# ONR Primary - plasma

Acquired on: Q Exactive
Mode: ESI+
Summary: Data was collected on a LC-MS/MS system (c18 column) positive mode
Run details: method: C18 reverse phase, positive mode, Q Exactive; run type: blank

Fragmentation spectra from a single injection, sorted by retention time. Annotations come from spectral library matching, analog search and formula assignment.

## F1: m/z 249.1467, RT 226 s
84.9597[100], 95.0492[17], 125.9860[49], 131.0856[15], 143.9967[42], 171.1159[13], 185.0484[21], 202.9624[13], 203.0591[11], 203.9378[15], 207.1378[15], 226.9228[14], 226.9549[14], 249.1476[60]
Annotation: No annotation.

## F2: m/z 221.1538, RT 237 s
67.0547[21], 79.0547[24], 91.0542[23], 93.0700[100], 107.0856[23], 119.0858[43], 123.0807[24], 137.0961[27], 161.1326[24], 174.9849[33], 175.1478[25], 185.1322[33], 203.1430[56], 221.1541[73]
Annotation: The ion is C14H21O2+. Confidence 1.00.
Peaks: 221.1541 C14H21O2+ (precursor); 203.1430 C14H19O+; 185.1322 C14H17+; 175.1478 C13H19+; 161.1326 C12H17+; 137.0961 C9H13O+; 123.0807 C8H11O+; 119.0858 C9H11+; 107.0856 C8H11+; 93.0700 C7H9+; 91.0542 C7H7+; 79.0547 C6H7+; 67.0547 C5H7+

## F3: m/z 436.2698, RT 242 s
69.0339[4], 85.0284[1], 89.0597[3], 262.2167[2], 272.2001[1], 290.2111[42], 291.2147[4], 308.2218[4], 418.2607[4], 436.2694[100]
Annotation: The ion is C24H38NO6+. Confidence 0.91.
Peaks: 436.2694 C24H38NO6+ (precursor); 418.2607 C24H36NO5+; 308.2218 C18H30NO3+; 290.2111 C18H28NO2+; 262.2167 C17H28NO+; 69.0339 C4H5O+

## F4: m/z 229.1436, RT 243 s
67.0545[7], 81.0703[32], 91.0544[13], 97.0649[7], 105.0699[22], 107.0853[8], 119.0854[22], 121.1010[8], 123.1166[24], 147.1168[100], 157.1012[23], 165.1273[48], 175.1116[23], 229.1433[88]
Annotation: C12H20O4, [M+H]+: FA 12:2;O2 or an isomer (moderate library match). Class: fatty acid.
Peaks: 229.1433 C12H21O4+ (precursor); 175.1116 C12H15O+; 165.1273 C11H17O+; 157.1012 C12H13+; 147.1168 C11H15+; 123.1166 C9H15+; 121.1010 C9H13+; 119.0854 C9H11+; 107.0853 C8H11+; 105.0699 C8H9+; 97.0649 C6H9O+; 91.0544 C7H7+; 81.0703 C6H9+; 67.0545 C5H7+

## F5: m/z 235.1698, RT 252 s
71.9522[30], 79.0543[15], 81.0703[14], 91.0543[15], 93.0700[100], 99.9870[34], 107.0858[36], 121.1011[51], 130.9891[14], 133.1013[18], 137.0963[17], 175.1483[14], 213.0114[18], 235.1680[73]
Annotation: The ion is C15H23O2+. Confidence 0.95.
Peaks: 235.1680 C15H23O2+ (precursor); 175.1483 C13H19+; 137.0963 C9H13O+; 133.1013 C10H13+; 121.1011 C9H13+; 107.0858 C8H11+; 93.0700 C7H9+; 91.0543 C7H7+; 81.0703 C6H9+; 79.0543 C6H7+

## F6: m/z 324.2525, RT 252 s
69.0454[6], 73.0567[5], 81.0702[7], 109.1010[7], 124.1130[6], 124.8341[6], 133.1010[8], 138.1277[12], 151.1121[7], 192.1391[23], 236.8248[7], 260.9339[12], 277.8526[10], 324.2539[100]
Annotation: The ion is C19H34NO3+. Confidence 0.91.
Peaks: 324.2539 C19H34NO3+ (precursor); 192.1391 C12H18NO+; 151.1121 C10H15O+; 138.1277 C9H16N+; 133.1010 C10H13+; 124.1130 C8H14N+; 109.1010 C8H13+; 81.0702 C6H9+
Possible structures for C19H30O3 [M+NH4]+ (probability): 0.11 CC12CC(O)C3C(CCC4CC(O)CCC43C)C1CCC2=O; 0.89 none of these

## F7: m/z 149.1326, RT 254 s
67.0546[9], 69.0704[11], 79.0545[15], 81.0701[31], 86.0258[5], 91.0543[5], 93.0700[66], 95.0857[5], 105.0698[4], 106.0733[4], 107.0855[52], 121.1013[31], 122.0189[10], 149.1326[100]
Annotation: The ion is C11H17+. Confidence 1.00.
Peaks: 149.1326 C11H17+ (precursor); 121.1013 C9H13+; 107.0855 C8H11+; 105.0698 C8H9+; 95.0857 C7H11+; 93.0700 C7H9+; 91.0543 C7H7+; 81.0701 C6H9+; 79.0545 C6H7+; 69.0704 C5H9+; 67.0546 C5H7+

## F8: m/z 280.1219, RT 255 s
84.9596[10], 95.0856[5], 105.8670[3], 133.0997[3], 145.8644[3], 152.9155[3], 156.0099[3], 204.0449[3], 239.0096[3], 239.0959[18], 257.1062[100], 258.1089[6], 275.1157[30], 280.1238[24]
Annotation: Not annotated.

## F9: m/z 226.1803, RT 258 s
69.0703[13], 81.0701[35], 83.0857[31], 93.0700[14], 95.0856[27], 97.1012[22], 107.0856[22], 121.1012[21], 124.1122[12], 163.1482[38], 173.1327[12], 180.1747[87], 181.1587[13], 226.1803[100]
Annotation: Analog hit: FA 13:1;O2 | [M+H-H2O]+ | delta -0.9840 | +HN -O. That gives C13H24NO2+. Reads as O replaced by NH (such as acid to amide). The scaffold is a hypothesis.
Peaks: 226.1803 C13H24NO2+ (precursor); 181.1587 C12H21O+; 180.1747 C12H22N+; 163.1482 C12H19+; 124.1122 C8H14N+; 121.1012 C9H13+; 107.0856 C8H11+; 97.1012 C7H13+; 95.0856 C7H11+; 93.0700 C7H9+; 83.0857 C6H11+; 81.0701 C6H9+; 69.0703 C5H9+

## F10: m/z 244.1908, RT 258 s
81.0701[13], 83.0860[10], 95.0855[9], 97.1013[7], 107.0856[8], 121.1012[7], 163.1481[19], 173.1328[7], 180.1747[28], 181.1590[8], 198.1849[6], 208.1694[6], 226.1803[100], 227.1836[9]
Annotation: C13H26NO3+; most likely C13H25NO3 as [M+H]+. No structure assigned. Class: Fatty Acyls. Confidence 0.98.
Peaks: 226.1803 C13H24NO2+; 208.1694 C13H22NO+; 198.1849 C12H24NO+; 181.1590 C12H21O+; 180.1747 C12H22N+; 173.1328 C13H17+; 163.1481 C12H19+; 121.1012 C9H13+; 107.0856 C8H11+; 97.1013 C7H13+; 95.0855 C7H11+; 83.0860 C6H11+; 81.0701 C6H9+
Possible structures for C13H25NO3 [M+H]+ (probability): 0.21 13-amino-13-oxotridecanoic acid, NC(=O)CCCCCCCCCCCC(=O)O (in silico); 0.79 none of these

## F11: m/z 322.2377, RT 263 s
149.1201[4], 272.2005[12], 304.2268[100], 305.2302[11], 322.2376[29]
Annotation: C19H32NO3+; most likely C19H31NO3 as [M+H]+. No structure assigned. Confidence 0.99.
Peaks: 322.2376 C19H32NO3+ (precursor); 304.2268 C19H30NO2+; 272.2005 C18H26NO+

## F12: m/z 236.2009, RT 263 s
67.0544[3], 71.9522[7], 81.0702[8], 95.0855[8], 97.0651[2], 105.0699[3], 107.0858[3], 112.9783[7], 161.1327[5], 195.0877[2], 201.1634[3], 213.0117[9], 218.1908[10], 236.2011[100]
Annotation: The ion is C15H26NO+. Confidence 0.99.
Peaks: 236.2011 C15H26NO+ (precursor); 218.1908 C15H24N+; 201.1634 C15H21+; 161.1327 C12H17+; 107.0858 C8H11+; 105.0699 C8H9+; 97.0651 C6H9O+; 95.0855 C7H11+; 81.0702 C6H9+; 67.0544 C5H7+
